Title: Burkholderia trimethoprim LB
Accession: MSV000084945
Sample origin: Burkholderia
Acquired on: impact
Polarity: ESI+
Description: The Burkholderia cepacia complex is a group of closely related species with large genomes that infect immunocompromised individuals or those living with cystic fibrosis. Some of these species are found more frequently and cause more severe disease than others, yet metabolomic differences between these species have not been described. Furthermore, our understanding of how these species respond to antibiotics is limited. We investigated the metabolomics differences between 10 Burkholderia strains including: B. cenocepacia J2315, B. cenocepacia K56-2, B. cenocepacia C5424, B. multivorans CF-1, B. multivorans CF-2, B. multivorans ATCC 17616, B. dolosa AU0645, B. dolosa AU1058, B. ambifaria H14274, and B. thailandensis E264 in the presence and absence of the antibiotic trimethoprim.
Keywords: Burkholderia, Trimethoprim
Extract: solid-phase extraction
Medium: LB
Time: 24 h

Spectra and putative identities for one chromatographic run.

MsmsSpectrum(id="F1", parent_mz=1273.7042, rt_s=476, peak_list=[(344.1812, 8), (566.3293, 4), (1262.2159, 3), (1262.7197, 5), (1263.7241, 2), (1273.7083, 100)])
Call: Unknown.

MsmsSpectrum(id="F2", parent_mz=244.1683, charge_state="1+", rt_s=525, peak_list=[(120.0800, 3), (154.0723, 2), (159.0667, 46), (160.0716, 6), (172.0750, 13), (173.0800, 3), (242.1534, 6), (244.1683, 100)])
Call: HHQ, CCCCCCCc1cc(=O)c2ccccc2[nH]1; C16H21NO, [M+H]+. No standard was run. Class: Quinolines and derivatives. Estimated probability 0.98.
Candidates for C16H21NO [M+H]+, with the chance of each: HHQ, CCCCCCCc1cc(=O)c2ccccc2[nH]1 0.98; not listed 0.02
Annotated peaks: 120.0800 C8H10N+; 159.0667 C10H9NO+•; 172.0750 C11H10NO+ from *CCc1cc(=O)c2ccccc2[nH]1; 244.1683 C16H22NO+ (precursor)

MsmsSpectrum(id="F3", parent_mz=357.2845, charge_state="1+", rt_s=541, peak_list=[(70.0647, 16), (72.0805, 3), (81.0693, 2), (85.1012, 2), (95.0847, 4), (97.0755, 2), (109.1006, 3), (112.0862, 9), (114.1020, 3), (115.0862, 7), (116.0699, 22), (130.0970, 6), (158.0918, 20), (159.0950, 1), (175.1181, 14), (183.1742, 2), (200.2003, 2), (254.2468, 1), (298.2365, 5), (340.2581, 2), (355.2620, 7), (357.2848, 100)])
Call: Arg-C12:0, C18H36N4O3, [M+H]+, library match (level 2). SMILES CCCCCCCCCCCC(=O)NC(CCCN=C(N)N)C(=O)O The spectrum does not place double bonds or branches. Class: Organic acids and derivatives / Carboxylic acids and derivatives.
Annotated peaks: 70.0647 C4H8N+; 72.0805 C4H10N+; 81.0693 C6H9+; 85.1012 C6H13+; 95.0847 C7H11+; 97.0755 C5H9N2+; 109.1006 C8H13+; 112.0862 C5H10N3+; 114.1020 C5H12N3+; 115.0862 C5H11N2O+; 116.0699 C5H10NO2+; 130.0970 C5H12N3O+; 158.0918 C6H12N3O2+; 175.1181 C6H15N4O2+; 183.1742 C12H23O+; 200.2003 C12H26NO+; 254.2468 C16H32NO+; 298.2365 C17H32NO3+; 340.2581 C18H34N3O3+; 357.2848 C18H37N4O3+ (precursor)

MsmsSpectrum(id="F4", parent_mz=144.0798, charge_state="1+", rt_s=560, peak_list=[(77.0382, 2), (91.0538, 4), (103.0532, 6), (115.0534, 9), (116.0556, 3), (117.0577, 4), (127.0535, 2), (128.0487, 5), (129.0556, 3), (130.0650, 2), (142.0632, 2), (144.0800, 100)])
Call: Ion formula C10H10N+; adduct and structure open. Class: Indoles and derivatives. Estimated probability 1.00.
Annotated peaks: 77.0382 C6H5+; 91.0538 C7H7+; 103.0532 C8H7+; 115.0534 C9H7+; 117.0577 C8H7N+•; 127.0535 C10H7+; 128.0487 C9H6N+; 130.0650 C9H8N+; 144.0800 C10H10N+ (precursor)

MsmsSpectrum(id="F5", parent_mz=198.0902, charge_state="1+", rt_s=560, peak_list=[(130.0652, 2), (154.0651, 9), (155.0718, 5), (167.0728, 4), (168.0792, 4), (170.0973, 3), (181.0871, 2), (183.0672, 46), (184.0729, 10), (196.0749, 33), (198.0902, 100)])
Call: Ion formula C13H12NO+; adduct and structure open. Estimated probability 1.00.
Annotated peaks: 154.0651 C11H8N+; 155.0718 C11H9N+•; 183.0672 C12H9NO+•; 198.0902 C13H12NO+ (precursor)

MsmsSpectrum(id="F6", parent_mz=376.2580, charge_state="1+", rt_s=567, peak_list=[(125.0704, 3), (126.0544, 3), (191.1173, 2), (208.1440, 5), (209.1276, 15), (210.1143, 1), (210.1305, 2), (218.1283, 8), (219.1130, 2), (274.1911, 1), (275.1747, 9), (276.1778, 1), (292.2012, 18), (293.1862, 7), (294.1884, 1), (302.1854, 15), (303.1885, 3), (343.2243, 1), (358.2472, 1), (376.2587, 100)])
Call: Ion formula C21H34N3O3+; adduct and structure open. Class: Benzene and substituted derivatives. Estimated probability 0.94.
Annotated peaks: 125.0704 C6H9N2O+; 126.0544 C6H8NO2+; 191.1173 C11H15N2O+; 208.1440 C11H18N3O+; 209.1276 C11H17N2O2+; 218.1283 C12H16N3O+; 219.1130 C12H15N2O2+; 274.1911 C16H24N3O+; 275.1747 C16H23N2O2+; 292.2012 C16H26N3O2+; 293.1862 C16H25N2O3+; 302.1854 C17H24N3O2+; 376.2587 C21H34N3O3+ (precursor)

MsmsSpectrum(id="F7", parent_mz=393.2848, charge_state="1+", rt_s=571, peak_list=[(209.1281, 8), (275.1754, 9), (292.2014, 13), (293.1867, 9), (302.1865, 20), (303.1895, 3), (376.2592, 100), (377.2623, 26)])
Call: Ion formula C21H37N4O3+; adduct and structure open. Class: Benzene and substituted derivatives. Estimated probability 0.97.
Annotated peaks: 209.1281 C11H17N2O2+; 275.1754 C16H23N2O2+; 292.2014 C16H26N3O2+; 302.1865 C19H26O3+•; 376.2592 C21H34N3O3+

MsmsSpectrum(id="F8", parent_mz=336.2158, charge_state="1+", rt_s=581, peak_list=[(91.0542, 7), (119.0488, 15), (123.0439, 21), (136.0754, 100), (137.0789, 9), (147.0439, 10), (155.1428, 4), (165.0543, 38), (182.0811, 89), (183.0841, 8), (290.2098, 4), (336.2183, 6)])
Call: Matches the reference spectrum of C10:0 N-Acyl Tyrosine. Formula C19H29NO4, ion [M+H]+, structure CCCCCCCCCC(=O)NC(Cc1ccc(O)cc1)C(=O)O. Class: Organic acids and derivatives / Carboxylic acids and derivatives.
Annotated peaks: 91.0542 C7H7+ benzyl/tropylium; 119.0488 C8H7O+; 123.0439 C7H7O2+; 136.0754 C8H10NO+ tyrosine immonium; 147.0439 C9H7O2+; 155.1428 C10H19O+ from *C(=O)CCCCCCCCC; 165.0543 C9H9O3+ from *C(Cc1ccc(O)cc1)C(=O)O; 182.0811 C9H12NO3+ from *NC(Cc1ccc(O)cc1)C(=O)O; 290.2098 C18H28NO2+; 336.2183 C19H30NO4+ (precursor)

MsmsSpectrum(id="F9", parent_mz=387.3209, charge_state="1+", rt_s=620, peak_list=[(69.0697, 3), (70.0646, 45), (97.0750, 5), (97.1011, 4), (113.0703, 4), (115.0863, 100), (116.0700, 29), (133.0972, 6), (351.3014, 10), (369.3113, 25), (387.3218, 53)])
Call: Tentative: 3-hydroxyhexadecanoyl ornithine (C21H42N2O4, [M+H]+), C(C)CCCCCCCCCCCC(O)CC(=O)NC(CCCN)C(=O)O, or a close isomer. The spectrum does not place double bonds or branches.
Annotated peaks: 69.0697 C5H9+; 70.0646 C4H8N+; 97.1011 C7H13+; 113.0703 C5H9N2O+; 115.0863 C5H11N2O+; 116.0700 C5H10NO2+; 133.0972 C5H13N2O2+; 369.3113 C21H41N2O3+; 387.3218 C21H43N2O4+ (precursor)

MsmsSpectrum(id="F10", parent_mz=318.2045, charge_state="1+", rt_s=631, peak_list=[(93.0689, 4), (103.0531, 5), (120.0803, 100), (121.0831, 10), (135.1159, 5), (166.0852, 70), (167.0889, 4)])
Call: Ion formula C19H28NO3+; adduct and structure open. Class: Carboxylic acids and derivatives. Estimated probability 1.00.
Annotated peaks: 93.0689 C7H9+; 103.0531 C8H7+; 120.0803 C8H10N+; 135.1159 C10H15+; 166.0852 C9H12NO2+

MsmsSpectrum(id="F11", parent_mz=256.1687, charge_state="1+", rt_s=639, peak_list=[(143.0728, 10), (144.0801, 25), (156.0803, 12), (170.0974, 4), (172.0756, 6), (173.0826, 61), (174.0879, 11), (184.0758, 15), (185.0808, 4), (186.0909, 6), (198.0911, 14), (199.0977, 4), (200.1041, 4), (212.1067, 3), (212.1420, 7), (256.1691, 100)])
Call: [M+H]+ of C17H21NO. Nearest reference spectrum 2-(2-Heptenyl)-3-methyl-4-quinolinol, CCCCC=CCc1[nH]c2ccccc2c(=O)c1C; the fit is partial, so an isomer is as likely. Class: Organoheterocyclic compounds / Quinolines and derivatives.
Annotated peaks: 144.0801 C10H10N+; 172.0756 C11H10NO+; 173.0826 C11H11NO+•; 184.0758 C12H10NO+; 186.0909 C12H12NO+; 198.0911 C13H12NO+; 212.1067 C14H14NO+; 256.1691 C17H22NO+ (precursor)

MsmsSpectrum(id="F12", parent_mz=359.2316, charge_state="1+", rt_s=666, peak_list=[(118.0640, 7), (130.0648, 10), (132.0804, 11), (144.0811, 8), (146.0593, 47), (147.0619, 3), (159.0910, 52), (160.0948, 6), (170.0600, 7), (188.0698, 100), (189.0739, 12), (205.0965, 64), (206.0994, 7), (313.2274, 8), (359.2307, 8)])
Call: [M+H]+, C21H30N2O3, CCCCCCCCCC(=O)NC(Cc1c[nH]c2ccccc12)C(=O)O, C10:0 N-Acyl Tryptophan [level 2].
Annotated peaks: 118.0640 C8H8N+ from *c1c[nH]c2ccccc12; 130.0648 C9H8N+ indolylmethyl (quinolinium); 132.0804 C9H10N+ from *Cc1c[nH]c2ccccc12; 144.0811 C10H10N+; 146.0593 C9H8NO+; 159.0910 C10H11N2+ tryptophan immonium; 170.0600 C11H8NO+; 188.0698 C11H10NO2+ from *C(Cc1c[nH]c2ccccc12)C(=O)O; 205.0965 C11H13N2O2+ from *NC(Cc1c[nH]c2ccccc12)C(=O)O; 313.2274 C20H29N2O+; 359.2307 C21H31N2O3+ (precursor)

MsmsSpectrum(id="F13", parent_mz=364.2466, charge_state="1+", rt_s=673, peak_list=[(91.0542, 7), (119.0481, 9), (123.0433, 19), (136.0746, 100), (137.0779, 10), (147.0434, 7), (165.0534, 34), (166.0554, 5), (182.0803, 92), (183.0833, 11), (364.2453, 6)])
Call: C21H33NO4, seen as [M+H]+. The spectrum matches N-Dodecanoyl-L-Tyrosine, CCCCCCCCCCCC(=O)NC(Cc1ccc(O)cc1)C(=O)O (MSI level 2). The spectrum does not place double bonds or branches. (Organic acids and derivatives > Carboxylic acids and derivatives).
Annotated peaks: 91.0542 C7H7+; 119.0481 C8H7O+; 123.0433 C7H7O2+; 136.0746 C8H10NO+; 147.0434 C9H7O2+; 165.0534 C9H9O3+; 182.0803 C9H12NO3+; 364.2453 C21H34NO4+ (precursor)

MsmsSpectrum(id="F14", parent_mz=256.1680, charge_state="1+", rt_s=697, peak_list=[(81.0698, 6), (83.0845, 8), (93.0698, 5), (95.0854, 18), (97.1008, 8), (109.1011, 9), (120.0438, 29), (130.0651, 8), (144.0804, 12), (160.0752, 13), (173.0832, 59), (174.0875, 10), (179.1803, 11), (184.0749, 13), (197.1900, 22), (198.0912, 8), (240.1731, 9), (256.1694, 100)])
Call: Ion formula C17H22NO+; adduct and structure open. Class: Quinolines and derivatives. Estimated probability 0.98.
Annotated peaks: 81.0698 C6H9+; 83.0845 C6H11+; 93.0698 C7H9+; 95.0854 C7H11+; 97.1008 C7H13+; 109.1011 C8H13+; 120.0438 C7H6NO+; 130.0651 C9H8N+; 144.0804 C10H10N+; 160.0752 C10H10NO+; 173.0832 C11H11NO+•; 184.0749 C12H10NO+; 198.0912 C13H12NO+; 256.1694 C17H22NO+ (precursor)

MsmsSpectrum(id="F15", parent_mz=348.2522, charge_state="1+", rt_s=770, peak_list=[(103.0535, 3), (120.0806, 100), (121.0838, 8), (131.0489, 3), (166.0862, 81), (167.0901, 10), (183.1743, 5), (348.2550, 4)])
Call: Level 2: N-Dodecanoylphenylalanine | C21H33NO3 | [M+H]+ | C(=O)(O)C(Cc1ccccc1)NC(=O)CCCCCCCCCCC Chain, branch and double-bond positions are not determined.
Annotated peaks: 103.0535 C8H7+; 120.0806 C8H10N+; 131.0489 C9H7O+; 166.0862 C9H12NO2+; 183.1743 C12H23O+; 348.2550 C21H34NO3+ (precursor)

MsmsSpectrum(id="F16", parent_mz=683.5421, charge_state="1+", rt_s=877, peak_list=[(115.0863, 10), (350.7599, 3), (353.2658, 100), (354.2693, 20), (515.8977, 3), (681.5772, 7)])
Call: Ion formula C38H76NaO8+; adduct and structure open. Estimated probability 0.91.
Annotated peaks: 353.2658 C19H38NaO4+

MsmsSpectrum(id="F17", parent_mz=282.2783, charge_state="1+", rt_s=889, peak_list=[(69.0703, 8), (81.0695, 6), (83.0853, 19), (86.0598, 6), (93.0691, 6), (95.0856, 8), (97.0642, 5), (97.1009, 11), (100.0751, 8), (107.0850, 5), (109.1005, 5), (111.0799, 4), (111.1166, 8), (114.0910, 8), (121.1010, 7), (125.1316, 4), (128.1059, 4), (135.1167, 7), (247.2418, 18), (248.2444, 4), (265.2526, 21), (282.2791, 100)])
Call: C18H35NO, seen as [M+H]+: FA 18:1 amide. Class: fatty acid amide.
Annotated peaks: 69.0703 C5H9+; 81.0695 C6H9+; 83.0853 C6H11+; 86.0598 C4H8NO+; 93.0691 C7H9+; 95.0856 C7H11+; 97.0642 C6H9O+; 97.1009 C7H13+; 100.0751 C5H10NO+; 107.0850 C8H11+; 109.1005 C8H13+; 111.0799 C7H11O+; 111.1166 C8H15+; 114.0910 C6H12NO+; 121.1010 C9H13+; 128.1059 C7H14NO+; 135.1167 C10H15+; 247.2418 C18H31+; 265.2526 C18H33O+; 282.2791 C18H36NO+ (precursor)

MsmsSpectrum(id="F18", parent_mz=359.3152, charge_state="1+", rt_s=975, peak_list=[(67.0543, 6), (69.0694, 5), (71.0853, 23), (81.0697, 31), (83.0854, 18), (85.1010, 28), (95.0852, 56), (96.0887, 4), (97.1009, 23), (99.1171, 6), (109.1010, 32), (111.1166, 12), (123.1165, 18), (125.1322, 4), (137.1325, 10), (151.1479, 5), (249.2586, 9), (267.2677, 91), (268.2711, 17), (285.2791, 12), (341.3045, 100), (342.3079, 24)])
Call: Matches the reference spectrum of MG 18:0: C21H42O4, ion [M+H]+. (monoacylglycerol).
Annotated peaks: 67.0543 C5H7+; 69.0694 C5H9+; 71.0853 C5H11+; 81.0697 C6H9+; 83.0854 C6H11+; 85.1010 C6H13+; 95.0852 C7H11+; 97.1009 C7H13+; 99.1171 C7H15+; 109.1010 C8H13+; 111.1166 C8H15+; 123.1165 C9H15+; 125.1322 C9H17+; 137.1325 C10H17+; 151.1479 C11H19+; 267.2677 C18H35O+; 285.2791 C18H37O2+; 341.3045 C21H41O3+

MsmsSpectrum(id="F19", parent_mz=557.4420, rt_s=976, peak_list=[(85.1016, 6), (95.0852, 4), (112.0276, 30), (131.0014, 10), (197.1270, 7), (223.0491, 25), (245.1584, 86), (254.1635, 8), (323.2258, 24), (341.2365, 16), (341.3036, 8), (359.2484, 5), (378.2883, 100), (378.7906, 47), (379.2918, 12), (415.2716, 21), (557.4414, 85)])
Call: Not annotated.

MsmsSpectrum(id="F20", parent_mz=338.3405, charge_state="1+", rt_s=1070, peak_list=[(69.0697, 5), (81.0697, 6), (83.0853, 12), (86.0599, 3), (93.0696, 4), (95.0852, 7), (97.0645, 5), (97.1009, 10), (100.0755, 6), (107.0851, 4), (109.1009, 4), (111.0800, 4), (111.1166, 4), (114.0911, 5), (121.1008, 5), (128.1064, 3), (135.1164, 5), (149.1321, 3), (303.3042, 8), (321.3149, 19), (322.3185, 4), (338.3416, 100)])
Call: [M+H]+ of FA 22:1 amide, C22H43NO; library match, given at the level the spectrum supports. Class: fatty acid amide.
Annotated peaks: 81.0697 C6H9+; 83.0853 C6H11+; 86.0599 C4H8NO+; 93.0696 C7H9+; 95.0852 C7H11+; 97.0645 C6H9O+; 97.1009 C7H13+; 100.0755 C5H10NO+; 107.0851 C8H11+; 109.1009 C8H13+; 111.0800 C7H11O+; 111.1166 C8H15+; 114.0911 C6H12NO+; 121.1008 C9H13+; 128.1064 C7H14NO+; 135.1164 C10H15+; 149.1321 C11H17+; 303.3042 C22H39+; 321.3149 C22H41O+; 338.3416 C22H44NO+ (precursor)
